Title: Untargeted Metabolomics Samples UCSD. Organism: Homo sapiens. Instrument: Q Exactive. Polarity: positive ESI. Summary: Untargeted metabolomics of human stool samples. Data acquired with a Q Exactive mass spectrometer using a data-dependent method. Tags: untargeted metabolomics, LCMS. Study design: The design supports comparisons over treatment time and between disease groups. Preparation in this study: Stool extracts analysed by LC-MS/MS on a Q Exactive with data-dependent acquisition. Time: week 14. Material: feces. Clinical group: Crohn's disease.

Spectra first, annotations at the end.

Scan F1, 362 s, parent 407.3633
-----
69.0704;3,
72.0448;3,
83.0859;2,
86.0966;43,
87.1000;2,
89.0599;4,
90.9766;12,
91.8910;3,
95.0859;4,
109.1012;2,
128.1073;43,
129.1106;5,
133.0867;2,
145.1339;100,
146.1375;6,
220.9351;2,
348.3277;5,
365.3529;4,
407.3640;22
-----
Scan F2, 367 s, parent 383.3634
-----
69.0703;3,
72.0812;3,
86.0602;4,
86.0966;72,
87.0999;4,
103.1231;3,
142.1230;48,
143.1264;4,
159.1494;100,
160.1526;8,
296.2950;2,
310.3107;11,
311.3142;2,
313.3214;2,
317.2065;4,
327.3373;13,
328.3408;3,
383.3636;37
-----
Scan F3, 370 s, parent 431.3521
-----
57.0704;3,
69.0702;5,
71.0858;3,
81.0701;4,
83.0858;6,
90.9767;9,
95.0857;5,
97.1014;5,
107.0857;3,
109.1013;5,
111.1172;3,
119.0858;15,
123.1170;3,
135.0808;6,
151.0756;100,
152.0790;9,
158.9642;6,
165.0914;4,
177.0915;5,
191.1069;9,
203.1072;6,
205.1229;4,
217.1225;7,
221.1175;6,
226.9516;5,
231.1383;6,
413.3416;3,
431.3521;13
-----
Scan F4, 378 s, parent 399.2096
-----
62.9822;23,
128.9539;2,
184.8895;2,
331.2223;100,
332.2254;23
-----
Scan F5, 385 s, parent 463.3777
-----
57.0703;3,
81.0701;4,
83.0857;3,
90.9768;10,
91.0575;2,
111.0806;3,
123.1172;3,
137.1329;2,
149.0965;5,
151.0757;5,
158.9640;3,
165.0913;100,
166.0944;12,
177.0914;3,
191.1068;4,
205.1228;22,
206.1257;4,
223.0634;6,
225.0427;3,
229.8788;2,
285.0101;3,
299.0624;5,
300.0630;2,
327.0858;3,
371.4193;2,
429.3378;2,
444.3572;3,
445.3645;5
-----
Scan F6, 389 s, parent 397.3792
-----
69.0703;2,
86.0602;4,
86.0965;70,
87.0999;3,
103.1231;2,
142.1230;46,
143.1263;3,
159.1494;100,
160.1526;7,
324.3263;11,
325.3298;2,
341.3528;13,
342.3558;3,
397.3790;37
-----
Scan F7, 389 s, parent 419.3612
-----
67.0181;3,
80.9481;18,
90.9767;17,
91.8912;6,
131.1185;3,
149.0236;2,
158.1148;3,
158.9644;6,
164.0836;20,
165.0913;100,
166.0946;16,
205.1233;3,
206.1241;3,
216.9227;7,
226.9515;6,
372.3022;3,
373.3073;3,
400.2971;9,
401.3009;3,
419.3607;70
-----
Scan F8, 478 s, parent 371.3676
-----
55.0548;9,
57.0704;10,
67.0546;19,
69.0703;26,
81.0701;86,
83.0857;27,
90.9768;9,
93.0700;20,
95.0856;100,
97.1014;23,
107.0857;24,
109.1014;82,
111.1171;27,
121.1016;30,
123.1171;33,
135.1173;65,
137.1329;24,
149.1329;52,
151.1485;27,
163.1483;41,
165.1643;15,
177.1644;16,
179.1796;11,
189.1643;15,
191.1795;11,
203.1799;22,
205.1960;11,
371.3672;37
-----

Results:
F1 (407.3633): Ion C25H47N2O2+, likely [M+H]+ of C25H46N2O2; structure open. Likely class: Carboximidic acids and derivatives.
Annotated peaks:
  m/z 86.0966 C5H12N+
  m/z 95.0859 C7H11+
  m/z 128.1073 C7H14NO+
  m/z 145.1339 C7H17N2O+
  m/z 348.3277 C23H42NO+ loss of C2H5NO
  m/z 365.3529 C23H45N2O+ loss of C2H2O
  m/z 407.3640 precursor
F2 (383.3634): Ion C23H47N2O2+, likely [M+H]+ of C23H46N2O2; structure open.
Annotated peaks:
  m/z 86.0966 C5H12N+
  m/z 142.1230 C8H16NO+
  m/z 159.1494 C8H19N2O+
  m/z 310.3107 C20H40NO+ loss of C3H7NO
  m/z 327.3373 C20H43N2O+ loss of C3H4O
  m/z 383.3636 precursor
Ranked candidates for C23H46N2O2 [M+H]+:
  CCCCCCCCCCCCCCC(=O)NCCCCCNC(=O)CC (in silico): 0.14
  not listed: 0.86
F3 (431.3521): Ion formula C28H47O3+; adduct and structure open. Likely class: Prenol lipids.
Annotated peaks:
  m/z 69.0702 C5H9+
  m/z 81.0701 C6H9+
  m/z 83.0858 C6H11+
  m/z 95.0857 C7H11+
  m/z 97.1014 C7H13+
  m/z 109.1013 C8H13+
  m/z 119.0858 C9H11+
  m/z 135.0808 C9H11O+
  m/z 151.0756 C9H11O2+
  m/z 165.0914 C10H13O2+
  m/z 177.0915 C11H13O2+
  m/z 191.1069 C12H15O2+
  m/z 203.1072 C13H15O2+
  m/z 205.1229 C13H17O2+
  m/z 217.1225 C14H17O2+
  m/z 221.1175 C13H17O3+
  m/z 231.1383 C15H19O2+
  m/z 431.3521 precursor
F4 (399.2096): Not annotated.
F5 (463.3777): Ion C29H51O4+, likely [M+H]+ of C29H50O4; structure open.
Annotated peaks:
  m/z 81.0701 C6H9+
  m/z 149.0965 C10H13O+
  m/z 151.0757 C9H11O2+
  m/z 165.0913 C10H13O2+
  m/z 191.1068 C12H15O2+
  m/z 205.1228 C13H17O2+
Ranked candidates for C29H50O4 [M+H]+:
  Cc1c(C)c2c(c(C)c1O)CCC(C)(CCCC(C)CCCC(C)(O)CCCC(C)(C)O)O2: 0.30
  Cc1c(C)c2c(c(C)c1O)CCC(C)(CCCC(C)CC(O)CC(C)CCCC(C)(C)O)O2: 0.06
  CC1=C(C)C(=O)C(CCC(C)(O)CCCC(C)CCCC(C)CCCC(C)CO)=C(C)C1=O: 0.06
  not listed: 0.58
F6 (397.3792): Ion C24H49N2O2+, likely [M+H]+ of C24H48N2O2; structure open.
Annotated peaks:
  m/z 86.0965 C5H12N+
  m/z 142.1230 C8H16NO+
  m/z 159.1494 C8H19N2O+
  m/z 324.3263 C21H42NO+ loss of C3H7NO
  m/z 341.3528 C21H45N2O+ loss of C3H4O
  m/z 397.3790 precursor
Ranked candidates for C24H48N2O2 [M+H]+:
  CCCCCCCCCCCCCCCC(=O)NCCCCCNC(=O)CC (in silico): 0.13
  not listed: 0.87
F7 (419.3612): Ion C24H48N2NaO2+, likely [M+Na]+ of C24H48N2O2; structure open. This ion alone may not settle the call.
Annotated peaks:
  m/z 165.0913 C10H13O2+
  m/z 419.3607 precursor
F8 (371.3676): Ion formula C27H47+; adduct and structure open. Likely class: Steroids and steroid derivatives.
Annotated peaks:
  m/z 55.0548 C4H7+
  m/z 57.0704 C4H9+
  m/z 67.0546 C5H7+
  m/z 69.0703 C5H9+
  m/z 81.0701 C6H9+
  m/z 83.0857 C6H11+
  m/z 93.0700 C7H9+
  m/z 95.0856 C7H11+
  m/z 97.1014 C7H13+
  m/z 107.0857 C8H11+
  m/z 109.1014 C8H13+
  m/z 111.1171 C8H15+
  m/z 121.1016 C9H13+
  m/z 123.1171 C9H15+
  m/z 135.1173 C10H15+
  m/z 137.1329 C10H17+
  m/z 149.1329 C11H17+
  m/z 151.1485 C11H19+
  m/z 163.1483 C12H19+
  m/z 165.1643 C12H21+
  m/z 177.1644 C13H21+
  m/z 179.1796 C13H23+
  m/z 189.1643 C14H21+
  m/z 191.1795 C14H23+
  m/z 203.1799 C15H23+
  m/z 205.1960 C15H25+
  m/z 371.3672 precursor
